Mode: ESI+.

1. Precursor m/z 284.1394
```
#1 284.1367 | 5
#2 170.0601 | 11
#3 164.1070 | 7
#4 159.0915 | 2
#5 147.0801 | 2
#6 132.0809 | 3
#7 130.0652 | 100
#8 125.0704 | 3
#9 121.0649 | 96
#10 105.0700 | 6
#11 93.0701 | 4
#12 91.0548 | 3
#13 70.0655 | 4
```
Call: Likely formula C16H17N3O2 ([M+H]+, ion C16H18N3O2+). (p = 0.94). Retention 2.8 min.
Fragment ions: 284.1367 = C16H18N3O2+ (precursor); 170.0601 = C11H8NO+; 164.1070 = C10H14NO+; 130.0652 = C9H8N+; 121.0649 = C8H9O+; 105.0700 = C8H9+; 93.0701 = C7H9+
Chance of each structure for C16H17N3O2 [M+H]+: 33% cyclo(L-Trp-L-Pro), O=C1NC(Cc2c[nH]c3ccccc23)C(=O)N2CCCC12; 67% something else

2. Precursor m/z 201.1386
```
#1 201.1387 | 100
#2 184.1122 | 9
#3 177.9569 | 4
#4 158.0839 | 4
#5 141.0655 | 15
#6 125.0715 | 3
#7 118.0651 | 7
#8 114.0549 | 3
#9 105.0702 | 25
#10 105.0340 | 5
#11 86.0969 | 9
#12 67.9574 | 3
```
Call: Ion formula C13H17N2+; adduct and structure open. (p = 0.99). Retention 2.8 min.
Fragment ions: 201.1387 = C13H17N2+ (precursor); 184.1122 = C13H14N+ (NH3 lost); 158.0839 = C10H10N2+•; 118.0651 = C8H8N+ (C5H9N lost); 105.0702 = C8H9+ (C5H8N2 lost); 86.0969 = C5H12N+

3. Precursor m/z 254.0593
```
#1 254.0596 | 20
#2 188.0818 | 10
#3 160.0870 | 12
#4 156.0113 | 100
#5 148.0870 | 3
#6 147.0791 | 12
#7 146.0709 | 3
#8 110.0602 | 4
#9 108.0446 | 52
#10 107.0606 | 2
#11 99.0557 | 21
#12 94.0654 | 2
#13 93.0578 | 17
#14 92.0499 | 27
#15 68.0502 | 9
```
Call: Likely formula C10H11N3O3S ([M+H]+, ion C10H12N3O3S+). Class: Benzene and substituted derivatives. (p = 1.00). Retention 2.8 min.
Fragment ions: 254.0596 = C10H12N3O3S+ (precursor); 188.0818 = C10H10N3O+ (H2O2S lost); 160.0870 = C9H10N3+ (CH2O3S lost); 156.0113 = C6H6NO2S+ (C4H6N2O lost); 147.0791 = C8H9N3+•; 110.0602 = C6H8NO+; 108.0446 = C6H6NO+; 99.0557 = C4H7N2O+; 93.0578 = C6H7N+•; 92.0499 = C6H6N+; 68.0502 = C4H6N+

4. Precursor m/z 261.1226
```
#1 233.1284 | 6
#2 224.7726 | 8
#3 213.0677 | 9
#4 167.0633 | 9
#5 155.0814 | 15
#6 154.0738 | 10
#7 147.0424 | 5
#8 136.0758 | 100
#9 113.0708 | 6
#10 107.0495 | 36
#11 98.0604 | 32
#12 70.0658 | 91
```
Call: cyclo(tyrosyl-prolyl), C14H16N2O3, [M+H]+, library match (level 2). SMILES O=C1C(Cc2ccc(O)cc2)N=C(O)C2CCCN12. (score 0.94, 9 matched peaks). Retention 2.8 min.
Fragment ions: 233.1284 = C13H17N2O2+ (CO lost); 155.0814 = C7H11N2O2+ (*C1N=C(O)C2CCCN2C1=O); 154.0738 = C7H10N2O2+•; 136.0758 = C8H10NO+ tyrosine immonium; 113.0708 = C5H9N2O+; 107.0495 = C7H7O+ hydroxybenzyl; 98.0604 = C5H8NO+; 70.0658 = C4H8N+ pyrrolinium (proline/pyrrolidine immonium)

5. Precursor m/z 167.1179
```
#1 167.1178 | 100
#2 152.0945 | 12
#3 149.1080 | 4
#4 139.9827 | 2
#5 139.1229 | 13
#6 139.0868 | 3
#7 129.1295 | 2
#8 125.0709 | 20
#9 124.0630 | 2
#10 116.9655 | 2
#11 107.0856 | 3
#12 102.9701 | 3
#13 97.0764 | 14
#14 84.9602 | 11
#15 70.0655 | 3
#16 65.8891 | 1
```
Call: Likely formula C9H14N2O ([M+H]+, ion C9H15N2O+). (p = 0.84). Retention 2.8 min.
Fragment ions: 167.1178 = C9H15N2O+ (precursor); 152.0945 = C8H12N2O+•; 149.1080 = C9H13N2+ (H2O lost); 139.1229 = C8H15N2+ (CO lost); 139.0868 = C7H11N2O+ (C2H4 lost); 125.0709 = C6H9N2O+ (C3H6 lost); 107.0856 = C8H11+ (CH4N2O lost); 97.0764 = C5H9N2+ (C4H6O lost); 70.0655 = C4H8N+ (C5H7NO lost)
Chance of each structure for C9H14N2O [M+H]+: 31% 6-ethyl-3-propan-2-yl-1H-pyrazin-2-one, CCc1cnc(C(C)C)c(=O)[nH]1; 7% 5,6-dimethyl-3-propan-2-yl-1H-pyrazin-2-one, Cc1nc(C(C)C)c(=O)[nH]c1C; 62% something else

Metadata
Organism or sample type: Escherichia coli
Instrument: Q Exactive HF
Preparation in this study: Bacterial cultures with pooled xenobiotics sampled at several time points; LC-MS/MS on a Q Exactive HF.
Sample: method: Q Exactive HF; time: time point 9
Data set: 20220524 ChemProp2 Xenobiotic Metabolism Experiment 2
